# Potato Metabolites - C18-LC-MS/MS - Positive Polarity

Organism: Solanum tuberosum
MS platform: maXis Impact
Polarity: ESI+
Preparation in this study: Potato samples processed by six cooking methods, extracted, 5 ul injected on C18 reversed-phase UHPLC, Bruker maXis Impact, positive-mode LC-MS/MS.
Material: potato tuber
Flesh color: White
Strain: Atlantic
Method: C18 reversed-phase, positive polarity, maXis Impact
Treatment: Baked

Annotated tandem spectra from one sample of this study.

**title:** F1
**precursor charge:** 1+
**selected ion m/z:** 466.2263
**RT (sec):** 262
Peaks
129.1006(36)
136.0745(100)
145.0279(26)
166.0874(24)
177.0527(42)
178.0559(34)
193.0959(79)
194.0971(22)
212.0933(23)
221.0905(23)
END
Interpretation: Likely formula C21H31N5O7 ([M+H]+, ion C21H32N5O7+). (p = 0.93).
Peak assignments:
- m/z 166.0874 C9H12NO2+
- m/z 145.0279 C9H5O2+
Possible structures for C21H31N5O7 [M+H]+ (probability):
- CC(C)CC(NC(=O)C(CC(N)=O)NC(=O)C(Cc1ccc(O)cc1)NC(=O)CN)C(=O)O (in silico) 0.08
- CCC(C)C(NC(=O)C(CC(N)=O)NC(=O)C(Cc1ccc(O)cc1)NC(=O)CN)C(=O)O (in silico) 0.03
- other 0.89

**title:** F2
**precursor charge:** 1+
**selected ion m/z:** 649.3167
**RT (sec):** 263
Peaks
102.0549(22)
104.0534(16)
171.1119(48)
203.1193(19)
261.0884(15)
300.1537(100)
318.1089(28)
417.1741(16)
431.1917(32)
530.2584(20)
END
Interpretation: Likely formula C27H48N6O10S ([M+H]+, ion C27H49N6O10S+). Class: Carboxylic acids and derivatives. (p = 0.97).
Peak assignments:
- m/z 530.2584 C26H36N5O7+
- m/z 203.1193 C12H15N2O+
- m/z 171.1119 C8H15N2O2+
- m/z 104.0534 C4H10NS+
- m/z 102.0549 C4H8NO2+

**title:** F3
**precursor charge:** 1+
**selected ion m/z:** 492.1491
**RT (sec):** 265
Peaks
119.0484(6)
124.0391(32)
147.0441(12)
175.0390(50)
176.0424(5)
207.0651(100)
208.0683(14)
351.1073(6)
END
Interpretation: Likely formula C23H25NO11 ([M+H]+, ion C23H26NO11+). (p = 0.96).
Peak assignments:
- m/z 351.1073 C17H19O8+
- m/z 207.0651 C11H11O4+
- m/z 175.0390 C10H7O3+
- m/z 147.0441 C9H7O2+
- m/z 124.0391 C6H6NO2+
- m/z 119.0484 C8H7O+
Possible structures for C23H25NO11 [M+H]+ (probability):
- COc1cc(C=CC(=O)OCC2OC(OC(=O)c3cccnc3)C(O)C(O)C2O)cc(OC)c1O (in silico) 0.21
- other 0.79

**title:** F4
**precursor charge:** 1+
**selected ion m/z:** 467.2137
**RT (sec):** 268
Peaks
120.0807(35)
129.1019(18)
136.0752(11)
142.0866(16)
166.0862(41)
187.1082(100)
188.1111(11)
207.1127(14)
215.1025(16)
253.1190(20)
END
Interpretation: Likely formula C21H30N4O8 ([M+H]+, ion C21H31N4O8+). (p = 0.97).
Peak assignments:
- m/z 253.1190 C12H17N2O4+
- m/z 215.1025 C9H15N2O4+
- m/z 207.1127 C11H15N2O2+
- m/z 187.1082 C8H15N2O3+
- m/z 166.0862 C9H12NO2+
- m/z 142.0866 C7H12NO2+
- m/z 136.0752 C8H10NO+
Possible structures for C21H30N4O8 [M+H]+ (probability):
- CC(C)C(NC(=O)C(N)CC(=O)O)C(=O)NC(CO)C(=O)NC(Cc1ccccc1)C(=O)O (in silico) 0.17
- O=CNC(CCCCNCC(=O)O)C(=O)NC(CO)C(=O)NC(Cc1ccccc1)C(=O)O (in silico) 0.03
- other 0.80

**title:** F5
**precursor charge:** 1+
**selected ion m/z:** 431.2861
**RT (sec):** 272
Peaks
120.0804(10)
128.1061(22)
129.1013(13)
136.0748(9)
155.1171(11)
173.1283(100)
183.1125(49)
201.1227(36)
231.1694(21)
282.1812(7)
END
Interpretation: Likely formula C20H38N4O6 ([M+H]+, ion C20H39N4O6+). (p = 0.98).
Peak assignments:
- m/z 282.1812 C14H24N3O3+
- m/z 231.1694 C11H23N2O3+
- m/z 201.1227 C9H17N2O3+
- m/z 183.1125 C9H15N2O2+
- m/z 173.1283 C8H17N2O2+
- m/z 155.1171 C8H15N2O+
- m/z 136.0748 C8H10NO+
- m/z 128.1061 C7H14NO+

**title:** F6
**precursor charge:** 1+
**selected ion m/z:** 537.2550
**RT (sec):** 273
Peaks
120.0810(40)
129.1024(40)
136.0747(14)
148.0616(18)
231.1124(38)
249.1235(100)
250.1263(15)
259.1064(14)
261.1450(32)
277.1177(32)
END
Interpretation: Likely formula C25H36N4O9 ([M+H]+, ion C25H37N4O9+). (p = 0.97).
Peak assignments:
- m/z 277.1177 C14H17N2O4+
- m/z 261.1450 C11H21N2O5+
- m/z 259.1064 C14H15N2O3+
- m/z 249.1235 C13H17N2O3+
- m/z 231.1124 C13H15N2O2+
- m/z 148.0616 C5H10NO4+
- m/z 136.0747 C8H10NO+

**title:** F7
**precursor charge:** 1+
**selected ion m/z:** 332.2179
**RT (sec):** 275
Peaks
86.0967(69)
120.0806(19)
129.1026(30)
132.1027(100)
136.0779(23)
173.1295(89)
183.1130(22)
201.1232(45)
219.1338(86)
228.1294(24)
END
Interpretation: Likely formula C15H29N3O5 ([M+H]+, ion C15H30N3O5+). (p = 0.98).
Peak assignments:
- m/z 219.1338 C9H19N2O4+
- m/z 201.1232 C9H17N2O3+
- m/z 183.1130 C9H15N2O2+
- m/z 173.1295 C8H17N2O2+
- m/z 132.1027 C6H14NO2+
- m/z 86.0967 C5H12N+

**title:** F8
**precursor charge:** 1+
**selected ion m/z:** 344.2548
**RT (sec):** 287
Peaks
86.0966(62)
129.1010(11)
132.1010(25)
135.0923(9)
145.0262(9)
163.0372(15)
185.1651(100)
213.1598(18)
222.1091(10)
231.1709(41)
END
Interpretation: Likely formula C17H33N3O4 ([M+H]+, ion C17H34N3O4+). (p = 0.91).
Peak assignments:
- m/z 231.1709 C11H23N2O3+
- m/z 213.1598 C11H21N2O2+
- m/z 185.1651 C10H21N2O+
- m/z 135.0923 C8H11N2+
- m/z 132.1010 C6H14NO2+
- m/z 86.0966 C5H12N+

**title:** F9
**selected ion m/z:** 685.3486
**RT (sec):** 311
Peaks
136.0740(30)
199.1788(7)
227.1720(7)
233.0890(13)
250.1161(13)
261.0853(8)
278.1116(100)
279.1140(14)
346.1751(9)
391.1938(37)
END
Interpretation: Unassigned.

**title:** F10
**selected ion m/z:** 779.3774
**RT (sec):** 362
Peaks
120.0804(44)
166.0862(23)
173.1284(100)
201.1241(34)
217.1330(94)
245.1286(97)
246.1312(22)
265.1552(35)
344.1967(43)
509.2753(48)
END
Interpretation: Not annotated.

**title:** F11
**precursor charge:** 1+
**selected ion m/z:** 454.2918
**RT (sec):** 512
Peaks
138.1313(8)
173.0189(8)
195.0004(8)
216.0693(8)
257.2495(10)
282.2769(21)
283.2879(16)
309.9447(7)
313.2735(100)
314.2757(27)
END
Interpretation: Fragments are those of a lysophosphatidylethanolamine. Mass fits LPE 16:0, C21H44NO7P, as [M+H]+. Branching and the place of the chain on the backbone are not determined.
Peak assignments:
- m/z 313.2735 C19H37O3+
- m/z 282.2769 C18H36NO+
- m/z 257.2495 C16H33O2+

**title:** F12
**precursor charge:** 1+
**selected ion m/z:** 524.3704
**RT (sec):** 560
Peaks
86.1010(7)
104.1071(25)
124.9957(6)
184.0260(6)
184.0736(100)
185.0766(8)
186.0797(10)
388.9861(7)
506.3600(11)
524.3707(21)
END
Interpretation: Lipid: LPC 18:0 (C26H54NO7P, [M+H]+).
Peak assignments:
- m/z 524.3707 C26H55NO7P+ precursor
- m/z 506.3600 C26H53NO6P+
- m/z 184.0736 C5H15NO4P+
- m/z 104.1071 C5H14NO+

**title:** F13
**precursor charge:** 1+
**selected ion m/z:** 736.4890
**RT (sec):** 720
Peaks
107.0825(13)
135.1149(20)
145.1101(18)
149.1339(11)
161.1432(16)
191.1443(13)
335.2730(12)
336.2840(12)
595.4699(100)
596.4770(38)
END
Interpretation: Level 3: PE 36:6 | C41H70NO8P | [M+H]+. Sum composition; the individual chains are not resolved.
Peak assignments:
- m/z 596.4770 C35H67NO4P+
- m/z 191.1443 C13H19O+

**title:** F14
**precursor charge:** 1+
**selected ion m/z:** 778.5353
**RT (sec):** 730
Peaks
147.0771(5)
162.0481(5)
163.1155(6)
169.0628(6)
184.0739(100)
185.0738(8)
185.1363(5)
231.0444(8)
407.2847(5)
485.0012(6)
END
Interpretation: Fragments are those of a phosphatidylcholine. Mass fits PC 36:6, C44H76NO8P, as [M+H]+.
Peak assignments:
- m/z 184.0739 C5H15NO4P+
- m/z 169.0628 C5H14O4P+
